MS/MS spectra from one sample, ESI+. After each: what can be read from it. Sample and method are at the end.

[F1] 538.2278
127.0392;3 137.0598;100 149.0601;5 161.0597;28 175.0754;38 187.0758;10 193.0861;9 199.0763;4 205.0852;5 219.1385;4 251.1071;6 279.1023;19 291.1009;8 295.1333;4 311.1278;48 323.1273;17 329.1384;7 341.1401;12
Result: Tentative: Dehydrodiconiferyl alcohol 4-O-beta-D-glucopyranoside (C26H32O11, [M+NH4]+), COc1cc(C2Oc3c(OC)cc(C=CCO)cc3C2CO)ccc1OC1OC(CO)C(O)C(O)C1O, or a close isomer. Belongs to 2-arylbenzofuran flavonoids. Eluted at 4.4 min.
Assigned peaks: 137.0598: C8H9O2+; 149.0601: C9H9O2+; 161.0597: C10H9O2+; 175.0754: C11H11O2+; 187.0758: C12H11O2+; 193.0861: C11H13O3+; 199.0763: C13H11O2+; 251.1071: C17H15O2+; 279.1023: C18H15O3+; 291.1009: C19H15O3+; 311.1278: C19H19O4+; 329.1384: C19H21O5+; 341.1401: C20H21O5+ (C6H15NO6 lost)

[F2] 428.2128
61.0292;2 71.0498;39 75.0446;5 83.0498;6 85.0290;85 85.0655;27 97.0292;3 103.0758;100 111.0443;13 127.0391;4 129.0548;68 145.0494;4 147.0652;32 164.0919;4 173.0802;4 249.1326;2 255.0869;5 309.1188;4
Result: C17H34NO11+; most likely C17H30O11 as [M+NH4]+. No structure assigned. Confidence 0.98. Eluted at 2.6 min.
Assigned peaks: 71.0498: C4H7O+; 75.0446: C3H7O2+; 83.0498: C5H7O+; 85.0290: C4H5O2+; 85.0655: C5H9O+; 103.0758: C5H11O2+; 111.0443: C6H7O2+; 127.0391: C6H7O3+; 129.0548: C6H9O3+; 147.0652: C6H11O4+; 309.1188: C12H21O9+ (C5H13NO2 lost)

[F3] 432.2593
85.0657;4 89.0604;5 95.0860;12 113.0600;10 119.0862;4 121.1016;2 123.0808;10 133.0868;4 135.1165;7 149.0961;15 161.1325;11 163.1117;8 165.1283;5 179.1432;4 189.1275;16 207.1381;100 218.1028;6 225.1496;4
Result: C21H38NO8+; most likely C21H34O8 as [M+NH4]+. No structure assigned. Confidence 0.94. Eluted at 3.9 min.
Assigned peaks: 89.0604: C4H9O2+; 95.0860: C7H11+; 113.0600: C6H9O2+; 119.0862: C9H11+; 123.0808: C8H11O+; 133.0868: C6H13O3+; 135.1165: C10H15+; 149.0961: C10H13O+; 161.1325: C12H17+; 163.1117: C11H15O+; 165.1283: C11H17O+; 189.1275: C13H17O+; 207.1381: C13H19O2+; 218.1028: C9H16NO5+

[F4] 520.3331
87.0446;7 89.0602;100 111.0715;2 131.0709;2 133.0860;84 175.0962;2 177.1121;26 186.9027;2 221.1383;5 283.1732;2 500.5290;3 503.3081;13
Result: Level 2: undecaethylene glycol | C22H46O12 | [M+NH4]+ | C(COCCOCCOCCOCCO)OCCOCCOCCOCCOCCOCCO. Belongs to Organic oxygen compounds > Organooxygen compounds. Eluted at 4.1 min.
Assigned peaks: 87.0446: C4H7O2+; 89.0602: C4H9O2+ (piece *CCOCCO); 131.0709: C6H11O3+; 133.0860: C6H13O3+ (piece *CCOCCOCCO); 175.0962: C8H15O4+; 177.1121: C8H17O4+ (piece *CCOCCOCCOCCO); 221.1383: C10H21O5+ (piece *CCOCCOCCOCCOCCO); 503.3081: C22H47O12+ (NH3 lost)

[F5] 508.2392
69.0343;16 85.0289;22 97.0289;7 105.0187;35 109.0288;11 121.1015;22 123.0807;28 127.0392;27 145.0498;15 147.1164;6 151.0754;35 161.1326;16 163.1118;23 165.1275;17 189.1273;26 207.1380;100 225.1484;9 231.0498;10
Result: C22H38NO12+; most likely C22H34O12 as [M+NH4]+. No structure assigned. Confidence 0.96. Eluted at 4.2 min.
Assigned peaks: 69.0343: C4H5O+; 85.0289: C4H5O2+; 97.0289: C5H5O2+; 105.0187: C3H5O4+; 109.0288: C6H5O2+; 121.1015: C9H13+; 123.0807: C8H11O+; 127.0392: C6H7O3+; 145.0498: C6H9O4+; 147.1164: C11H15+; 151.0754: C9H11O2+; 161.1326: C12H17+; 163.1118: C11H15O+; 165.1275: C11H17O+; 189.1273: C13H17O+; 207.1380: C13H19O2+; 225.1484: C13H21O3+; 231.0498: C9H11O7+

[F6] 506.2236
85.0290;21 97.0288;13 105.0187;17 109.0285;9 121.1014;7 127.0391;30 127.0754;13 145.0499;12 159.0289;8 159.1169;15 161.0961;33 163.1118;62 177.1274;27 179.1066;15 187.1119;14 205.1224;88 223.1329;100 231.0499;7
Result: C22H36NO12+; most likely C22H32O12 as [M+NH4]+. No structure assigned. Confidence 0.97. Eluted at 4.4 min.
Assigned peaks: 85.0290: C4H5O2+; 97.0288: C5H5O2+; 105.0187: C3H5O4+; 109.0285: C6H5O2+; 121.1014: C9H13+; 127.0391: C6H7O3+; 127.0754: C7H11O2+; 145.0499: C6H9O4+; 159.0289: C6H7O5+; 159.1169: C12H15+; 161.0961: C11H13O+; 163.1118: C11H15O+; 177.1274: C12H17O+; 179.1066: C11H15O2+; 187.1119: C13H15O+; 205.1224: C13H17O2+; 223.1329: C13H19O3+; 231.0499: C9H11O7+

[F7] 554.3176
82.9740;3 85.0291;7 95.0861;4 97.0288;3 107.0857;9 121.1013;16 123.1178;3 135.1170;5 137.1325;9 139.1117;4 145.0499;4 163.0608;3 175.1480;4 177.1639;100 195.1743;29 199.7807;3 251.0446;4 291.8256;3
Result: C25H48NO12+; most likely C25H44O12 as [M+NH4]+. No structure assigned. Confidence 0.98. Eluted at 3.8 min.
Assigned peaks: 85.0291: C4H5O2+; 107.0857: C8H11+; 121.1013: C9H13+; 135.1170: C10H15+; 137.1325: C10H17+; 145.0499: C6H9O4+; 177.1639: C13H21+; 195.1743: C13H23O+

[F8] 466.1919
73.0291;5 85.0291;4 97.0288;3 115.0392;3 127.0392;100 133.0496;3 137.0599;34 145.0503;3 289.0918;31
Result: C19H32NO12+; most likely C19H28O12 as [M+NH4]+. No structure assigned. Likely class: Organooxygen compounds. Confidence 0.99. Eluted at 2.4 min.
Assigned peaks: 73.0291: C3H5O2+; 127.0392: C6H7O3+; 137.0599: C8H9O2+; 289.0918: C12H17O8+ (C7H15NO4 lost)
Possible structures for C19H28O12 [M+NH4]+ (probability): COc1cc(CO)ccc1OC1OC(COC2OCC(O)C(O)C2O)C(O)C(O)C1O: 0.23; something else: 0.77

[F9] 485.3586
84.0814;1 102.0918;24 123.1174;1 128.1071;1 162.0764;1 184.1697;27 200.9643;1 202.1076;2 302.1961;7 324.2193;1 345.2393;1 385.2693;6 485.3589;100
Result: C26H49N2O6+; most likely C26H48N2O6 as [M+H]+. No structure assigned. Likely class: Piperidines. Confidence 0.99. Eluted at 2.5 min.
Assigned peaks: 102.0918: C5H12NO+; 123.1174: C9H15+; 128.1071: C7H14NO+; 184.1697: C11H22NO+; 202.1076: C9H16NO4+; 302.1961: C15H28NO5+ (C11H21NO lost); 345.2393: C17H33N2O5+ (C9H16O lost); 385.2693: C20H37N2O5+ (C6H12O lost); 485.3589: C26H49N2O6+ precursor
Possible structures for C26H48N2O6 [M+H]+ (probability): CC1(C)CC(OC(=O)CCC(=O)OC2CC(C)(C)N(CCO)C(C)(C)C2)CC(C)(C)N1CCO: 0.49; CCON1C(C)(C)CC(OC(=O)CCC(=O)OC2CC(C)(C)N(OCC)C(C)(C)C2)CC1(C)C: 0.05; something else: 0.46

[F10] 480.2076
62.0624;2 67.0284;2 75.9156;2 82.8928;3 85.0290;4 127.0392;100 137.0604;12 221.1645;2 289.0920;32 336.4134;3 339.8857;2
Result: Composition C20H34NO12+; not identified further. Confidence 0.95. Eluted at 2.6 min.
Assigned peaks: 85.0290: C4H5O2+; 127.0392: C6H7O3+; 137.0604: C8H9O2+; 289.0920: C12H17O8+ (C8H17NO4 lost)

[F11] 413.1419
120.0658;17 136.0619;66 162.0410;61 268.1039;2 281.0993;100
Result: Level 3: C15H20N6O8 | [M+H]+ | N6-Threonylcarbamoyladenosine or isomer | O=C(Nc1ncnc2c1ncn2C1OC(CO)C(O)C1O)NC(C(=O)O)C(C)O. Compound class: Purine nucleosides. Eluted at 3.3 min.
Assigned peaks: 120.0658: C4H10NO3+; 136.0619: C5H6N5+; 162.0410: C6H4N5O+; 281.0993: C10H13N6O4+ (C5H8O4 lost)

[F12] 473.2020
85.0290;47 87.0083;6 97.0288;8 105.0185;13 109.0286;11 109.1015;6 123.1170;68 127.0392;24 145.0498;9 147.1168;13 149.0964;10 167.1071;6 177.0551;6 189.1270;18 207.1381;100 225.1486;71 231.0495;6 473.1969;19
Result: Composition C22H33O11+; not identified further. Confidence 0.95. Eluted at 4.3 min.
Assigned peaks: 85.0290: C4H5O2+; 87.0083: C3H3O3+; 97.0288: C5H5O2+; 105.0185: C3H5O4+; 109.0286: C6H5O2+; 109.1015: C8H13+; 123.1170: C9H15+; 127.0392: C6H7O3+; 145.0498: C6H9O4+; 147.1168: C11H15+; 149.0964: C10H13O+; 167.1071: C10H15O2+; 177.0551: C10H9O3+; 189.1270: C13H17O+; 207.1381: C13H19O2+; 225.1486: C13H21O3+; 231.0495: C9H11O7+; 473.1969: C22H33O11+ precursor

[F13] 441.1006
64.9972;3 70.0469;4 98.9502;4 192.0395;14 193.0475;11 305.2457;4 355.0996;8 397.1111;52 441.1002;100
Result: C17H22NaO12+; most likely C17H22O12 as [M+Na]+. No structure assigned. Likely class: Organooxygen compounds. Confidence 0.97. Eluted at 3.4 min.
Assigned peaks: 192.0395: C8H9NaO4+•; 193.0475: C8H10NaO4+; 355.0996: C14H20NaO9+ (C3H2O3 lost); 397.1111: C16H22NaO10+ (CO2 lost); 441.1002: C17H22NaO12+ precursor
Possible structures for C17H22O12 [M+Na]+ (probability): COc1cc(O)cc(OC)c1OC1OC(COC(=O)CC(=O)O)C(O)C(O)C1O (in silico): 0.13; COc1cc(OC2OC(COC(=O)CC(=O)O)C(O)C(O)C2O)cc(OC)c1O (in silico): 0.11; something else: 0.76

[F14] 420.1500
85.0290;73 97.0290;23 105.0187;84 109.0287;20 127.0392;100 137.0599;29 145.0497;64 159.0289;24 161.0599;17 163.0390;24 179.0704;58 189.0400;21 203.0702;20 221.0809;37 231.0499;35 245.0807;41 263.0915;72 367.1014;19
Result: C17H26NO11+; most likely C17H22O11 as [M+NH4]+. No structure assigned. Confidence 0.98. Eluted at 3.6 min.
Assigned peaks: 85.0290: C4H5O2+; 97.0290: C5H5O2+; 105.0187: C3H5O4+; 109.0287: C6H5O2+; 127.0392: C6H7O3+; 137.0599: C8H9O2+; 145.0497: C6H9O4+; 159.0289: C6H7O5+; 161.0599: C10H9O2+; 163.0390: C9H7O3+; 179.0704: C10H11O3+; 189.0400: C7H9O6+; 203.0702: C12H11O3+; 221.0809: C12H13O4+ (C5H13NO7 lost); 231.0499: C9H11O7+ (C8H15NO4 lost); 245.0807: C14H13O4+ (C3H13NO7 lost); 263.0915: C14H15O5+ (C3H11NO6 lost); 367.1014: C17H19O9+ (2 H2O + NH3 lost)
Possible structures for C17H22O11 [M+NH4]+ (probability): O=C(O)CC(=O)OCC1OC(OCCc2ccc(O)c(O)c2)C(O)C(O)C1O (in silico): 0.13; something else: 0.87

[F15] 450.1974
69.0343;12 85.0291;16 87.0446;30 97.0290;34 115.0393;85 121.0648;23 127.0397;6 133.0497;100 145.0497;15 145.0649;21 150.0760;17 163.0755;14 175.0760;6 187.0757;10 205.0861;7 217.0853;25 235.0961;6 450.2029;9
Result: osmanthuside H, OCC1(O)COC(OCC2OC(OCCc3ccc(O)cc3)C(O)C(O)C2O)C1O or a close isomer (C19H28O11, [M+NH4]+). Likely class: Phenols. Confidence 0.92. Eluted at 3.4 min.
Assigned peaks: 69.0343: C4H5O+; 85.0291: C4H5O2+; 87.0446: C4H7O2+; 97.0290: C5H5O2+; 115.0393: C5H7O3+; 121.0648: C8H9O+; 127.0397: C6H7O3+; 133.0497: C5H9O4+; 145.0497: C6H9O4+; 145.0649: C10H9O+; 150.0760: C5H12NO4+; 163.0755: C10H11O2+; 175.0760: C11H11O2+; 187.0757: C12H11O2+; 205.0861: C12H13O3+; 217.0853: C13H13O3+; 235.0961: C13H15O4+; 450.2029: C19H32NO11+ precursor

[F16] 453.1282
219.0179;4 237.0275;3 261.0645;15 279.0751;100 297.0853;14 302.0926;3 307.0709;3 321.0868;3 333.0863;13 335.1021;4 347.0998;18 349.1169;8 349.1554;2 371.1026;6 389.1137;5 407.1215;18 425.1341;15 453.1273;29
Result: Unassigned. Eluted at 2.6 min.

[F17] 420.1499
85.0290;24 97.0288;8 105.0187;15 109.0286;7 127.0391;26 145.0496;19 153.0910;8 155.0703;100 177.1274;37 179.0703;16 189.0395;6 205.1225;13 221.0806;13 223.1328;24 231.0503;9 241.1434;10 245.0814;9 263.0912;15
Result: C17H26NO11+; most likely C17H22O11 as [M+NH4]+. No structure assigned. Confidence 0.97. Eluted at 4.1 min.
Assigned peaks: 85.0290: C4H5O2+; 97.0288: C5H5O2+; 105.0187: C3H5O4+; 109.0286: C6H5O2+; 127.0391: C6H7O3+; 145.0496: C6H9O4+; 153.0910: C9H13O2+; 155.0703: C8H11O3+; 177.1274: C12H17O+; 179.0703: C10H11O3+; 189.0395: C7H9O6+; 205.1225: C13H17O2+; 221.0806: C12H13O4+ (C5H13NO7 lost); 223.1328: C13H19O3+ (C4H7NO8 lost); 231.0503: C9H11O7+ (C8H15NO4 lost); 241.1434: C13H21O4+ (C4H5NO7 lost); 245.0814: C14H13O4+ (C3H13NO7 lost); 263.0912: C14H15O5+ (C3H11NO6 lost)

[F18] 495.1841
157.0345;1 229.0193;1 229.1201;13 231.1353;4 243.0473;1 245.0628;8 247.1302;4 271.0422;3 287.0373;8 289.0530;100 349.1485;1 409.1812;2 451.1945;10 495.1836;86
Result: C22H32NaO11+; most likely C22H32O11 as [M+Na]+. No structure assigned. Likely class: Prenol lipids. Confidence 0.99. Eluted at 4.3 min.
Assigned peaks: 229.1201: C13H18NaO2+; 231.1353: C13H20NaO2+; 245.0628: C8H14NaO7+; 247.1302: C13H20NaO3+; 287.0373: C9H12NaO9+; 289.0530: C9H14NaO9+; 451.1945: C21H32NaO9+ (CO2 lost); 495.1836: C22H32NaO11+ precursor

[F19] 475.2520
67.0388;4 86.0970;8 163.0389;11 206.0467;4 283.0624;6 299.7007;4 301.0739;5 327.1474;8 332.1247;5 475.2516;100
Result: No confident match or formula. Eluted at 4.0 min.

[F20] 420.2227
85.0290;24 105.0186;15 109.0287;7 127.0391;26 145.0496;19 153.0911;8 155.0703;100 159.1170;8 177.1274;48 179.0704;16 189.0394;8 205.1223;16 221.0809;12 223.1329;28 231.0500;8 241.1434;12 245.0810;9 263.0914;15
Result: C19H34NO9+; most likely C19H30O9 as [M+NH4]+. No structure assigned. Confidence 0.93. Eluted at 4.1 min.
Assigned peaks: 85.0290: C4H5O2+; 105.0186: C3H5O4+; 109.0287: C6H5O2+; 127.0391: C6H7O3+; 145.0496: C6H9O4+; 153.0911: C9H13O2+; 155.0703: C8H11O3+; 159.1170: C12H15+; 177.1274: C12H17O+; 179.0704: C10H11O3+; 189.0394: C7H9O6+; 205.1223: C13H17O2+; 221.0809: C12H13O4+ (C7H21NO5 lost); 223.1329: C13H19O3+ (C6H15NO6 lost); 231.0500: C9H11O7+ (C10H23NO2 lost); 241.1434: C13H21O4+ (C6H13NO5 lost)

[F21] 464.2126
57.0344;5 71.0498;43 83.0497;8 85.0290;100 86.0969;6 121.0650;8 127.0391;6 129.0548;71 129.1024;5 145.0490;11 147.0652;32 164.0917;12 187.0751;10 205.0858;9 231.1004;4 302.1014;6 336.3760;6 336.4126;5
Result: Composition C20H34NO11+; not identified further. Likely class: Organooxygen compounds. Confidence 1.00. Eluted at 3.5 min.
Assigned peaks: 57.0344: C3H5O+; 71.0498: C4H7O+; 83.0497: C5H7O+; 85.0290: C4H5O2+; 121.0650: C8H9O+; 127.0391: C6H7O3+; 129.0548: C6H9O3+; 145.0490: C6H9O4+; 147.0652: C6H11O4+; 164.0917: C6H14NO4+; 187.0751: C12H11O2+; 205.0858: C12H13O3+

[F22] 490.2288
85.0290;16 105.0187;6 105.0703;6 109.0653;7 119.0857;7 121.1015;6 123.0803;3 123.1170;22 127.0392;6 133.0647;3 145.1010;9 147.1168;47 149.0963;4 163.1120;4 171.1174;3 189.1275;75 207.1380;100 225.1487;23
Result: C22H36NO11+; most likely C22H32O11 as [M+NH4]+. No structure assigned. Confidence 0.95. Eluted at 4.3 min.
Assigned peaks: 85.0290: C4H5O2+; 105.0187: C3H5O4+; 105.0703: C8H9+; 109.0653: C7H9O+; 119.0857: C9H11+; 121.1015: C9H13+; 123.1170: C9H15+; 127.0392: C6H7O3+; 145.1010: C11H13+; 147.1168: C11H15+; 149.0963: C10H13O+; 189.1275: C13H17O+; 207.1380: C13H19O2+; 225.1487: C13H21O3+

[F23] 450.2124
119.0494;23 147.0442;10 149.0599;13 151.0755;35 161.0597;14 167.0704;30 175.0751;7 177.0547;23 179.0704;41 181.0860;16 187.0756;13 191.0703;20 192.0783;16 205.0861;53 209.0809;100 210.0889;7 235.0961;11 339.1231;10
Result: Composition C23H32NO8+; not identified further. Confidence 0.95. Eluted at 3.8 min.
Assigned peaks: 119.0494: C8H7O+; 147.0442: C9H7O2+; 149.0599: C9H9O2+; 151.0755: C9H11O2+; 161.0597: C10H9O2+; 167.0704: C9H11O3+; 175.0751: C11H11O2+; 177.0547: C10H9O3+; 179.0704: C10H11O3+; 181.0860: C10H13O3+; 187.0756: C12H11O2+; 191.0703: C11H11O3+; 192.0783: C11H12O3+•; 205.0861: C12H13O3+; 209.0809: C11H13O4+; 235.0961: C13H15O4+; 339.1231: C20H19O5+ (C3H13NO3 lost)

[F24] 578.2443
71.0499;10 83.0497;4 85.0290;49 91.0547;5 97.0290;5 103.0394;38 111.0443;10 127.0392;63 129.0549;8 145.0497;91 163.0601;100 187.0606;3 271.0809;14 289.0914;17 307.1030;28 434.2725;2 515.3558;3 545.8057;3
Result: C25H40NO14+; most likely C25H36O14 as [M+NH4]+. No structure assigned. Confidence 0.98. Eluted at 4.4 min.
Assigned peaks: 71.0499: C4H7O+; 85.0290: C4H5O2+; 91.0547: C7H7+; 97.0290: C5H5O2+; 103.0394: C4H7O3+; 111.0443: C6H7O2+; 127.0392: C6H7O3+; 129.0549: C6H9O3+; 145.0497: C6H9O4+; 163.0601: C6H11O5+; 271.0809: C12H15O7+; 289.0914: C12H17O8+; 307.1030: C12H19O9+

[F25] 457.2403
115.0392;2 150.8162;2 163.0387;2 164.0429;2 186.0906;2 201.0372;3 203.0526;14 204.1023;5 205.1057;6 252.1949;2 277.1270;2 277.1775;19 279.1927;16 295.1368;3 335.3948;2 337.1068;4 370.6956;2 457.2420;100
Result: C21H38NaO9+; most likely C21H38O9 as [M+Na]+. No structure assigned. Confidence 0.93. Eluted at 4.4 min.
Assigned peaks: 115.0392: C5H7O3+; 163.0387: C9H7O3+; 201.0372: C6H10NaO6+; 203.0526: C6H12NaO6+; 277.1270: C10H22NaO7+ (C11H16O2 lost); 277.1775: C15H26NaO3+ (C6H12O6 lost); 279.1927: C15H28NaO3+ (C6H10O6 lost); 457.2420: C21H38NaO9+ precursor

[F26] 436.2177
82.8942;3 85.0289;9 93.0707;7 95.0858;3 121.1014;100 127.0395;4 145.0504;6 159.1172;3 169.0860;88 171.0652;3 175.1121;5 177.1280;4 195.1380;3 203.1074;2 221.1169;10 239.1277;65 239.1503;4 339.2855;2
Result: C19H34NO10+; most likely C19H30O10 as [M+NH4]+. No structure assigned. Confidence 0.97. Eluted at 2.7 min.
Assigned peaks: 85.0289: C4H5O2+; 93.0707: C7H9+; 121.1014: C9H13+; 145.0504: C6H9O4+; 169.0860: C9H13O3+; 175.1121: C12H15O+; 177.1280: C12H17O+; 221.1169: C13H17O3+; 239.1277: C13H19O4+ (C6H15NO6 lost)

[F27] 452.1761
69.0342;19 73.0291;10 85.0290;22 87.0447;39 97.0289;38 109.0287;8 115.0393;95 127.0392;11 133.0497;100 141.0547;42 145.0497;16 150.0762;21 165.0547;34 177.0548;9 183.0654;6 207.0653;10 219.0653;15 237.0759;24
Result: Composition C18H30NO12+; not identified further. Confidence 1.00. Eluted at 2.4 min.
Assigned peaks: 69.0342: C4H5O+; 73.0291: C3H5O2+; 85.0290: C4H5O2+; 87.0447: C4H7O2+; 97.0289: C5H5O2+; 109.0287: C6H5O2+; 115.0393: C5H7O3+; 127.0392: C6H7O3+; 133.0497: C5H9O4+; 141.0547: C7H9O3+; 145.0497: C6H9O4+; 150.0762: C5H12NO4+; 165.0547: C9H9O3+; 177.0548: C10H9O3+; 183.0654: C9H11O4+; 207.0653: C11H11O4+; 219.0653: C12H11O4+; 237.0759: C12H13O5+

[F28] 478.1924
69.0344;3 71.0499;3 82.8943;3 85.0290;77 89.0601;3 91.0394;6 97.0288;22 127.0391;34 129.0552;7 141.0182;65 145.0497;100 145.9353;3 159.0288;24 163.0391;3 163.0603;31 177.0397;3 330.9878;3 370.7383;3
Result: C20H32NO12+; most likely C20H28O12 as [M+NH4]+. No structure assigned. Likely class: Organooxygen compounds. Confidence 0.99. Eluted at 3.9 min.
Assigned peaks: 85.0290: C4H5O2+; 91.0394: C3H7O3+; 97.0288: C5H5O2+; 127.0391: C6H7O3+; 129.0552: C6H9O3+; 141.0182: C6H5O4+; 145.0497: C6H9O4+; 159.0288: C6H7O5+; 163.0603: C6H11O5+

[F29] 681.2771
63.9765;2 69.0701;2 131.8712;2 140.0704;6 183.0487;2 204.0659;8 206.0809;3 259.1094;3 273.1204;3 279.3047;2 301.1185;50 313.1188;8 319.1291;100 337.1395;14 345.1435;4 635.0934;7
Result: Unknown. Eluted at 4.2 min.

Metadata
Study organism: Viridiplantae
Instrument: Orbitrap Fusion
Sample: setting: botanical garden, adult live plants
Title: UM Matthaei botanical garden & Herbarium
